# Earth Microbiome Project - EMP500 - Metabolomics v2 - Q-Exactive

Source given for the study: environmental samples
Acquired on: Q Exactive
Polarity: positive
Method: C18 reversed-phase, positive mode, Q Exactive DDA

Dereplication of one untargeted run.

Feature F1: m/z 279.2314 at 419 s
95.0854 100 C7H11+
81.0699 93 C6H9+
109.1010 39 C8H13+
67.0544 34 C5H7+
279.2315 31 precursor
123.1166 15 C9H15+
83.0856 9 C6H11+
99.0803 9 C6H11O+
69.0700 8 C5H9+
71.0857 8 C5H11+
121.1011 8 C9H13+
93.0698 8 C7H9+
107.0854 7 C8H11+
147.1164 6 C11H15+
135.1166 6 C10H15+
79.0541 5 C6H7+
55.0546 5 C4H7+
261.2203 5 C18H29O+
Result: Composition C18H31O2+; not identified further. Likely class: Fatty Acyls.

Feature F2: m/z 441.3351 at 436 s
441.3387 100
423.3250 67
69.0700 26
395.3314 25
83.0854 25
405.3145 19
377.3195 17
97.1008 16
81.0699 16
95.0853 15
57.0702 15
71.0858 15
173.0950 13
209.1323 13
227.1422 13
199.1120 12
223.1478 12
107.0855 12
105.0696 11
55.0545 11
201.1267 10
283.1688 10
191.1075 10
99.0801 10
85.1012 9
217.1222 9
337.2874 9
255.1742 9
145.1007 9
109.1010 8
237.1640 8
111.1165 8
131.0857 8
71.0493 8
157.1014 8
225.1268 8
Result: Not annotated.

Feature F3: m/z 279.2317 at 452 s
81.0700 100 C6H9+
95.0855 85 C7H11+
67.0545 68 C5H7+
109.1011 53 C8H13+
279.2318 51 precursor
123.1166 37 C9H15+
149.0232 26
137.1324 18 C10H17+
69.0702 13 C5H9+
93.0699 12 C7H9+
121.1011 11 C9H13+
107.0856 11 C8H11+
151.1479 8 C11H19+
135.1167 8 C10H15+
173.1323 7
149.1323 7 C11H17+
57.0703 6 C4H9+
97.1011 6 C7H13+
79.0545 5 C6H7+
147.1170 5 C11H15+
83.0853 5 C6H11+
261.2209 5 C18H29O+
145.1010 5 C11H13+
187.1485 5
55.0546 5 C4H7+
163.1477 5 C12H19+
119.0855 5 C9H11+
133.1010 5 C10H13+
153.1277 4 C10H17O+
Result: Composition C18H31O2+; not identified further.

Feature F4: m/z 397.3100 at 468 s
191.1064 100 C12H15O2+
173.0959 80 C12H13O+
379.2980 36 C27H39O+
397.3079 33 precursor
175.1115 27 C12H15O+
109.1011 15 C8H13+
69.0702 15 C5H9+
81.0699 12 C6H9+
213.1277 9 C15H17O+
95.0854 9 C7H11+
215.1431 8 C15H19O+
201.1267 7 C14H17O+
227.1425 7 C16H19O+
187.1113 7 C13H15O+
123.1168 6 C9H15+
145.1009 6 C11H13+
229.1584 5 C16H21O+
241.1583 5 C17H21O+
369.3137 5 C26H41O+
189.0913 4 C12H13O2+
Result: C27H41O2+; most likely C27H40O2 as [M+H]+. No structure assigned. Likely class: Steroids and steroid derivatives.
Candidates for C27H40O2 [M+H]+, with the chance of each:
  CC(C)=CCCC(C)C1CCC2C3=C(CCC21C)C1(C)CCC(O)CC1=CC3=O (in silico): 13%
  other: 87%

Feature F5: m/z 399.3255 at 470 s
381.3139 100 C27H41O+
399.3249 92 precursor
95.0854 49 C7H11+
199.1477 38 C15H19+
363.3038 38 C27H39+
257.1897 33 C18H25O+
81.0699 30 C6H9+
139.0751 29 C8H11O2+
145.1010 28 C11H13+
93.0698 26 C7H9+
147.1166 26 C11H15+
159.1165 25 C12H15+
271.2414 24 C20H31+
157.1011 23 C12H13+
109.1011 22 C8H13+
133.1008 21 C10H13+
107.0853 21 C8H11+
71.0857 19 C5H11+
353.3198 19 C26H41+
239.1790 18 C18H23+
69.0701 18 C5H9+
175.1115 18 C12H15O+
57.0703 17 C4H9+
121.1009 17 C9H13+
83.0855 16 C6H11+
105.0696 16 C8H9+
131.0852 15 C10H11+
269.1893 15 C19H25O+
323.2725 15 C24H35+
119.0854 15 C9H11+
135.1166 14 C10H15+
97.1010 14 C7H13+
171.1165 13 C13H15+
187.1478 13 C14H19+
121.0646 13 C8H9O+
185.1322 13 C14H17+
Result: Composition C27H43O2+; not identified further.
Candidates, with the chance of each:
  Calcitriol, C=C1C(=CC=C2CCCC3(C)C2CCC3C(C)CCCC(C)(C)O)CC(O)CC1O as [M+H-H2O]+: 20%
  CC(C)CCCC(C)C1CCC2C3CC(=O)C4(O)CC(O)CC(O)C4(C)C3CCC12C as [M+H-2H2O]+: 7%
  CC1=C(C=CC2=CCCC3(C)C2CCC3C(C)CCCC(C)C)CC(O)CC1=O as [M+H]+: 6%
  CC(C)CCCC(C)C1CCC2C3CC(=O)C4(O)CC(O)C(O)CC4(C)C3CCC12C as [M+H-2H2O]+: 4%
  other: 63%

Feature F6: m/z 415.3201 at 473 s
119.0854 100 C9H11+
415.3180 34 precursor
95.0855 18 C7H11+
397.3093 12 C27H41O2+
107.0853 9 C8H11+
81.0698 8 C6H9+
109.1010 7 C8H13+
69.0700 7 C5H9+
303.2309 7 C20H31O2+
145.1013 5 C11H13+
147.0798 5 C10H11O+
379.3006 5
93.0693 4 C7H9+
121.0641 4 C8H9O+
289.2545 4
105.0698 4 C8H9+
Result: Composition C27H43O3+; not identified further.

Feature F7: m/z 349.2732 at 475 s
95.0854 100 C7H11+
331.2625 25 C22H35O2+
69.0701 19 C5H9+
109.1010 16 C8H13+
123.1165 13 C9H15+
191.1062 12 C12H15O2+
81.0699 8 C6H9+
235.2423 8 C17H31+
349.2718 7 precursor
83.0855 7 C6H11+
111.1166 7 C8H15+
145.1010 6 C11H13+
131.0852 6 C10H11+
71.0856 6 C5H11+
137.1322 6 C10H17+
97.1012 5 C7H13+
57.0702 5 C4H9+
93.0697 4 C7H9+
173.1319 4 C13H17+
Result: Composition C22H37O3+; not identified further.

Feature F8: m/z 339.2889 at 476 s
339.2890 100 precursor
69.0701 58 C5H9+
83.0855 50 C6H11+
95.0854 46 C7H11+
81.0699 42 C6H9+
97.1010 36 C7H13+
109.1010 28 C8H13+
121.1010 28 C9H13+
55.0546 25 C4H7+
57.0703 23 C4H9+
67.0545 23 C5H7+
265.2516 22 C18H33O+
135.1166 21 C10H15+
57.0339 21 C3H5O+
149.1323 16 C11H17+
107.0854 15 C8H11+
93.0698 14 C7H9+
123.1166 13 C9H15+
111.1166 12 C8H15+
71.0857 12 C5H11+
97.0647 10 C6H9O+
247.2410 10 C18H31+
85.1013 8 C6H13+
111.0803 7 C7H11O+
79.0542 5 C6H7+
139.1114 5 C9H15O+
163.1478 4 C12H19+
71.0494 4 C4H7O+
125.0958 4 C8H13O+
165.1638 3 C12H21+
191.1796 3 C14H23+
151.1479 3 C11H19+
85.0648 3 C5H9O+
99.0796 3 C6H11O+
Result: Composition C21H39O3+; not identified further.
